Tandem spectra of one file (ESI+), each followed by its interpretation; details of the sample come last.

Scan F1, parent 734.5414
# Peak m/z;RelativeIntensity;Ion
299.2585;999;C18H35O3+
523.4727;511;C33H63O4+
285.2425;267;C17H33O3+
95.0856;163;C7H11+
81.0701;143;C6H9+
313.2733;142;C19H37O3+
109.1014;83;C8H13+
111.1169;82;C8H15+
97.1013;81;C7H13+
123.1172;71;C9H15+
83.0858;71;C6H11+
509.4562;62;C32H61O4+
137.1326;45;C10H17+
523.3987;41;
243.2335;37;
85.1015;35;
141.0183;30;
475.2875;30;
673.4479;21;
286.2538;21;
151.1490;21;
ID: Likely formula C39H72O11 ([M+NH4]+, ion C39H76NO11+). RT = 10.6 min.
Possible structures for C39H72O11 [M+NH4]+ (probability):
- CCCCCCCCCCCCCCC(=O)OCC(COC1OC(C(=O)O)C(O)C(O)C1O)OC(=O)CCCCCCCCCCCCCC (49%)
- none of these (51%)

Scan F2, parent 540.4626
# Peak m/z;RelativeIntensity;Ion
76.0396;999;C2H6NO2+
298.2380;587;C17H32NO3+
312.2541;370;C18H34NO3+
316.2484;253;C17H34NO4+
135.1168;234;C10H15+
109.1012;207;C8H13+
81.0701;204;C6H9+
95.0856;199;C7H11+
97.1014;196;C7H13+
121.1013;190;C9H13+
83.0857;164;C6H11+
540.4655;159;C32H62NO5+ precursor
149.1331;148;C11H17+
123.1169;119;C9H15+
326.2696;116;C19H36NO3+
205.1950;106;C15H25+
223.2062;96;C15H27O+
330.2654;88;C18H36NO4+
252.2320;84;C16H30NO+
107.0855;83;C8H11+
111.1170;82;C8H15+
163.1485;57;C12H19+
219.2118;45;C16H27+
277.1690;42;
353.1479;39;
99.1198;36;
79.0546;34;
ID: Composition C32H62NO5+; not identified further. Class: Carboxylic acids and derivatives. RT = 10.6 min

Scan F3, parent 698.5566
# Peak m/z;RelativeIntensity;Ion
522.5243;999;C34H68NO2+
312.2898;958;C19H38NO2+
550.5197;564;C35H68NO3+
266.2843;449;C18H36N+
256.2636;437;C16H34NO+
680.5463;401;C40H74NO7+ (loss of H2O)
564.5353;350;C36H70NO3+
95.0856;301;C7H11+
81.0701;228;C6H9+
504.5144;192;C34H66NO+
284.2944;184;C18H38NO+
294.2789;170;C19H36NO+
326.3056;169;C20H40NO2+
109.1012;122;C8H13+
83.0857;93;C6H11+
97.1013;88;C7H13+
308.2940;54;C20H38NO+
442.3176;54;C24H44NO6+
123.1170;49;C9H15+
85.1013;45;C6H13+
141.0181;45;C6H5O4+
344.3167;44;C20H42NO3+
111.1168;43;C8H15+
582.5464;40;C36H72NO4+
102.0552;34;
280.2640;34;
84.0446;30;
254.2850;30;
ID: Composition C40H76NO8+; not identified further. RT = 10.4 min.
Possible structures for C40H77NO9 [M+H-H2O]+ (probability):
- CCCCCCCCCCCCCCCC(=O)NC(COC1OC(C(=O)O)C(O)C(O)C1O)C(O)CCCCCCCCCCCCCCC (21%)
- none of these (79%)

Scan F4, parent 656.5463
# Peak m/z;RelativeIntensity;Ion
116.0707;999;C5H10NO2+
84.0446;932;C4H6NO+
638.5359;334;C38H72NO6+ (loss of H2O)
312.2543;270;C18H34NO3+
114.0551;238;C5H8NO2+
294.2438;236;C18H32NO2+
308.2586;225;C19H34NO2+
326.2690;191;C19H36NO3+
234.2217;171;C16H28N+
95.0857;166;C7H11+
606.5101;145;C37H68NO5+ (loss of CH6O2)
98.0602;137;C5H8NO+
235.2059;131;C16H27O+
130.0865;121;C6H12NO2+
330.2648;121;C18H36NO4+
146.0813;116;C6H12NO3+
410.3263;114;C24H44NO4+
81.0702;112;C6H9+
109.1013;108;C8H13+
656.5482;106;C38H74NO7+ precursor
624.5196;97;C37H70NO6+ (loss of CH4O)
620.5255;97;C38H70NO5+ (loss of 2 H2O)
97.1013;95;C7H13+
276.2329;86;C18H30NO+
83.0858;80;C6H11+
277.2163;68;C18H29O2+
123.1170;66;C9H15+
295.2280;64;C18H31O3+
ID: Likely formula C38H73NO7 ([M+H]+, ion C38H74NO7+). RT = 10.3 min

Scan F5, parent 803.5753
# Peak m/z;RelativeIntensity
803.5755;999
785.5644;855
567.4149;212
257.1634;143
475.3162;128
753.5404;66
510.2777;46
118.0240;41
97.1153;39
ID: Not annotated. RT = 10.6 min

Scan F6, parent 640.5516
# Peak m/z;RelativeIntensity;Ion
310.2743;999;C19H36NO2+
278.2480;443;C18H32NO+
296.2587;356;C18H34NO2+
622.5411;324;C38H72NO5+ (loss of H2O)
604.5303;304;C38H70NO4+ (loss of 2 H2O)
590.5142;192;C37H68NO4+ (loss of CH6O2)
114.0551;164;C5H8NO2+
110.0601;146;C6H8NO+
146.0813;116;C6H12NO3+
84.0446;115;C4H6NO+
112.0757;97;C6H10NO+
328.2835;91;
116.0705;89;C5H10NO2+
98.0600;81;C5H8NO+
261.2217;78;C18H29O+
608.5272;74;C37H70NO5+ (loss of CH4O)
95.0855;70;C7H11+
250.2535;67;C17H32N+
93.0701;66;C7H9+
84.0809;63;C5H10N+
109.1012;61;C8H13+
83.0858;56;C6H11+
81.0701;55;C6H9+
440.3361;50;C25H46NO5+
279.2330;49;C18H31O2+
243.2110;44;C18H27+
311.2593;41;C19H35O3+
219.2112;41;C16H27+
ID: Composition C38H74NO6+; not identified further. RT = 10.4 min

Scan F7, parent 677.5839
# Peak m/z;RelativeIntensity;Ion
115.0867;999;C5H11N2O+
397.3425;440;C23H45N2O3+
116.0706;207;C5H10NO2+
377.3173;196;C23H41N2O2+
659.5718;179;C41H75N2O4+ (loss of H2O)
334.3108;149;C22H40NO+
395.3266;135;C23H43N2O3+
677.5894;86;C41H77N2O5+ precursor
133.0970;63;C5H13N2O2+
359.3040;42;
157.0974;40;
159.0765;36;
378.3005;29;
641.5620;28;
97.0761;24;
95.0856;22;
109.1012;21;
ID: Composition C41H77N2O5+; not identified further. Class: Carboxylic acids and derivatives. RT = 10.4 min

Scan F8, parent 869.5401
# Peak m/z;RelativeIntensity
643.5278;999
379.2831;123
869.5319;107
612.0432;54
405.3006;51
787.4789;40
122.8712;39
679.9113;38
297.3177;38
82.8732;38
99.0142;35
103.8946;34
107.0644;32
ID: Unknown. RT = 10.4 min

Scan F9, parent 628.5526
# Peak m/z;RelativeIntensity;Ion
310.2743;999;C19H36NO2+
278.2484;456;C18H32NO+
592.5310;449;C37H70NO4+ (loss of 2 H2O)
610.5409;440;C37H72NO5+ (loss of H2O)
296.2591;342;C18H34NO2+
338.3047;240;C21H40NO2+
114.0550;216;C5H8NO2+
110.0602;165;C6H8NO+
578.5148;153;C36H68NO4+ (loss of CH6O2)
146.0815;151;C6H12NO3+
84.0446;146;C4H6NO+
112.0758;136;C6H10NO+
328.2855;119;C19H38NO3+
121.1011;102;C9H13+
116.0707;100;C5H10NO2+
98.0601;86;C5H8NO+
596.5262;82;C36H70NO5+ (loss of CH4O)
306.2790;76;C20H36NO+
81.0700;74;C6H9+
324.2898;72;C20H38NO2+
93.0701;71;C7H9+
282.2792;68;C18H36NO+
243.2117;65;C18H27+
95.0857;64;C7H11+
219.2106;61;C16H27+
279.2313;60;C18H31O2+
311.2594;55;C19H35O3+
107.0857;52;C8H11+
ID: Composition C37H74NO6+; not identified further. RT = 10.6 min

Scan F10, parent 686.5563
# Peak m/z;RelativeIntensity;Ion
294.2432;999;C18H32NO2+
312.2540;465;C18H34NO3+
608.5258;436;C37H70NO5+ (loss of C2H6O3)
668.5479;284;C39H74NO7+ (loss of H2O)
276.2332;269;C18H30NO+
626.5375;246;C37H72NO6+ (loss of C2H4O2)
650.5385;231;C39H72NO6+ (loss of 2 H2O)
590.5127;190;
426.3212;185;C24H44NO5+
100.0393;170;C4H6NO2+
314.3052;166;C19H40NO2+
248.2375;134;C17H30N+
130.0503;116;C5H8NO3+
95.0857;107;C7H11+
266.2484;95;C17H32NO+
231.2106;85;C17H27+
372.2744;82;C20H38NO5+
109.1014;71;C8H13+
222.2203;65;
91.9032;63;
83.0859;61;C6H11+
354.2641;60;C20H36NO4+
240.2325;57;C15H30NO+
126.0554;56;C6H8NO2+
277.2163;56;C18H29O2+
79.0549;56;C6H7+
97.1015;54;C7H13+
330.2654;48;C18H36NO4+
ID: Likely formula C39H75NO8 ([M+H]+, ion C39H76NO8+). RT = 10.4 min

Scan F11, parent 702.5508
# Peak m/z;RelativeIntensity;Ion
100.0394;999;C4H6NO2+
624.5209;244;C37H70NO6+ (loss of C2H6O3)
314.3057;244;C19H40NO2+
118.0499;220;C4H8NO3+
642.5293;204;C37H72NO7+ (loss of C2H4O2)
310.2385;187;C18H32NO3+
684.5428;178;C39H74NO8+ (loss of H2O)
328.2482;110;C18H34NO4+
606.5089;99;C37H68NO5+ (loss of C2H8O4)
82.0289;88;C4H4NO+
130.0499;83;C5H8NO3+
293.2115;79;C18H29O3+
292.2281;78;C18H30NO2+
426.3206;77;C24H44NO5+
114.0551;77;C5H8NO2+
95.0856;71;C7H11+
396.3106;66;C23H42NO4+
97.1014;66;C7H13+
84.0445;66;C4H6NO+
83.0858;54;C6H11+
660.5389;50;C37H74NO8+ (loss of C2H2O)
109.1014;50;C8H13+
666.5312;49;C39H72NO7+ (loss of 2 H2O)
311.2219;47;C18H31O4+
81.0701;46;C6H9+
265.2163;43;C17H29O2+
346.2581;41;C18H36NO5+
370.2583;41;C20H36NO5+
ID: Likely formula C39H75NO9 ([M+H]+, ion C39H76NO9+). RT = 10.3 min

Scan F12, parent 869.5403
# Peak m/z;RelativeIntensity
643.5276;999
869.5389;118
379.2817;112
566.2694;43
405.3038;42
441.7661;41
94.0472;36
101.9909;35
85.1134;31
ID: Unknown. RT = 10.5 min

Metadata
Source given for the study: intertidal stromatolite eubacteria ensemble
MS platform: Q Exactive
Preparation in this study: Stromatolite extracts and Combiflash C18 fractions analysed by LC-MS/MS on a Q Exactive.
Setting: intertidal pool
Study: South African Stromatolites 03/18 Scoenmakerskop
